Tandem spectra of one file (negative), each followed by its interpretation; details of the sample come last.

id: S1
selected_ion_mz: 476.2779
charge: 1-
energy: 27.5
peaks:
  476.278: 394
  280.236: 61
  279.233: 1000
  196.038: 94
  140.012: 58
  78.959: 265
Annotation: Level 3: LPE 18:2 | C23H44NO7P | [M-H]-.
Peak formulas, by exact mass: 78.959 O3P-; 140.012 C2H7NO4P-; 196.038 C5H11NO5P-; 279.233 C18H31O2-; 476.278 precursor

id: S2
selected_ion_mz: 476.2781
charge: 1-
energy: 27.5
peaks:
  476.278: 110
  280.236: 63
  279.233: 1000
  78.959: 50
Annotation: [M-H]- of LPE 18:2, C23H44NO7P (rule-based lipid annotation). The chain is known only by its carbons and double bonds.
Peak formulas, by exact mass: 78.959 O3P-; 279.233 C18H31O2-; 476.278 precursor

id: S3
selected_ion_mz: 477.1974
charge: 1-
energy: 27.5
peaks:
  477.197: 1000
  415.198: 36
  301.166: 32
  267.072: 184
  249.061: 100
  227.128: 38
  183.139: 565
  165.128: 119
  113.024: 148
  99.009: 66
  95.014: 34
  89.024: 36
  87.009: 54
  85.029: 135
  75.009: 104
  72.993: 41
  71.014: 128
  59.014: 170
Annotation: Ion formula C21H33O12-; adduct and structure open.
Peak formulas, by exact mass: 59.014 C2H3O2-; 71.014 C3H3O2-; 72.993 C2HO3-; 75.009 C2H3O3-; 85.029 C4H5O2-; 87.009 C3H3O3-; 89.024 C3H5O3-; 95.014 C5H3O2-; 99.009 C4H3O3-; 113.024 C5H5O3-; 165.128 C11H17O-; 183.139 C11H19O2-; 227.128 C12H19O4-; 249.061 C9H13O8-; 267.072 C9H15O9-; 301.166 C15H25O6-; 415.198 C20H31O9- (CH2O3 lost); 477.197 precursor

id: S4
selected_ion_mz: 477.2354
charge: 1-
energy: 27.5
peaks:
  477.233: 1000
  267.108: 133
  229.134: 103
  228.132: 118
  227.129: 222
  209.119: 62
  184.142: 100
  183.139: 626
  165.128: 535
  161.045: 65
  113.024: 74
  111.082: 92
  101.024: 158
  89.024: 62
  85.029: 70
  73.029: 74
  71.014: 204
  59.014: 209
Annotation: Ion C22H37O11-, likely [M-H]- of C22H38O11; structure open.
Peak formulas, by exact mass: 59.014 C2H3O2-; 71.014 C3H3O2-; 73.029 C3H5O2-; 85.029 C4H5O2-; 89.024 C3H5O3-; 101.024 C4H5O3-; 111.082 C7H11O-; 113.024 C5H5O3-; 161.045 C6H9O5-; 165.128 C11H17O-; 183.139 C11H19O2-; 209.119 C12H17O3-; 227.129 C12H19O4-; 267.108 C10H19O8-; 477.233 precursor

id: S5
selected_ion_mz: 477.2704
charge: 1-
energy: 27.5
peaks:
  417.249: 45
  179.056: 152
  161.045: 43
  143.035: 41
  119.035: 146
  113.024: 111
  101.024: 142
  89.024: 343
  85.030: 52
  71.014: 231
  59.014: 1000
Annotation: Ion formula C23H41O10-; adduct and structure open. Likely class: Prenol lipids.
Peak formulas, by exact mass: 59.014 C2H3O2-; 71.014 C3H3O2-; 85.030 C4H5O2-; 89.024 C3H5O3-; 101.024 C4H5O3-; 113.024 C5H5O3-; 119.035 C4H7O4-; 143.035 C6H7O4-; 161.045 C6H9O5-; 179.056 C6H11O6-; 417.249 C21H37O8- (C2H4O2 lost)

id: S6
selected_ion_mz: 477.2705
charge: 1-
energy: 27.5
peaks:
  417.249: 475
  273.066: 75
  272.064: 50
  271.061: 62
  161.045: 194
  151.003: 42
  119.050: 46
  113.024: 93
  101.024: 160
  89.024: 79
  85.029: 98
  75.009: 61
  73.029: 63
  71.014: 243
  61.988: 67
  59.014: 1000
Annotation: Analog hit: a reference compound | CC(O)C=CC1C(C)C(OC2OC(CO)C(O)C(O)C2O)C(O)CC1(C)C | [M+CH3COO]- | delta +28.0313 | +C2H4. That gives C21H38O8 ([M+CH3COO]-). Treat the relationship as a lead only. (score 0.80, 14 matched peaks).
Peak formulas, by exact mass: 59.014 C2H3O2-; 71.014 C3H3O2-; 73.029 C3H5O2-; 85.029 C4H5O2-; 89.024 C3H5O3-; 101.024 C4H5O3-; 113.024 C5H5O3-; 161.045 C6H9O5-; 417.249 C21H37O8- (C2H4O2 lost)

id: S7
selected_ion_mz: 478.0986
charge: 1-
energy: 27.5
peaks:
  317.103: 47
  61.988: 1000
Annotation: The ion is best explained as C21H20NO12-.
Peak formulas, by exact mass: 317.103 C17H17O6-

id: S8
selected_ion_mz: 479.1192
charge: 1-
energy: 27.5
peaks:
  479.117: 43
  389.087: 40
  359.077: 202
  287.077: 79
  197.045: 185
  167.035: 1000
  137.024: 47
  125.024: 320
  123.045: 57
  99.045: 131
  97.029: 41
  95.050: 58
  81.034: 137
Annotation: Ion C22H23O12-, likely [M-H]- of C22H24O12; structure open.
Peak formulas, by exact mass: 81.034 C5H5O-; 95.050 C6H7O-; 97.029 C5H5O2-; 99.045 C5H7O2-; 123.045 C7H7O2-; 125.024 C6H5O3-; 137.024 C7H5O3-; 167.035 C8H7O4-; 197.045 C9H9O5-; 287.077 C12H15O8-; 359.077 C18H15O8-; 389.087 C19H17O9- (C3H6O3 lost); 479.117 precursor

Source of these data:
Source given for the study: Erythrina variegata
Acquired on: Q Exactive
Project: Reference metabolome of Erythrina variegata, several tissues, redundant spectra removed
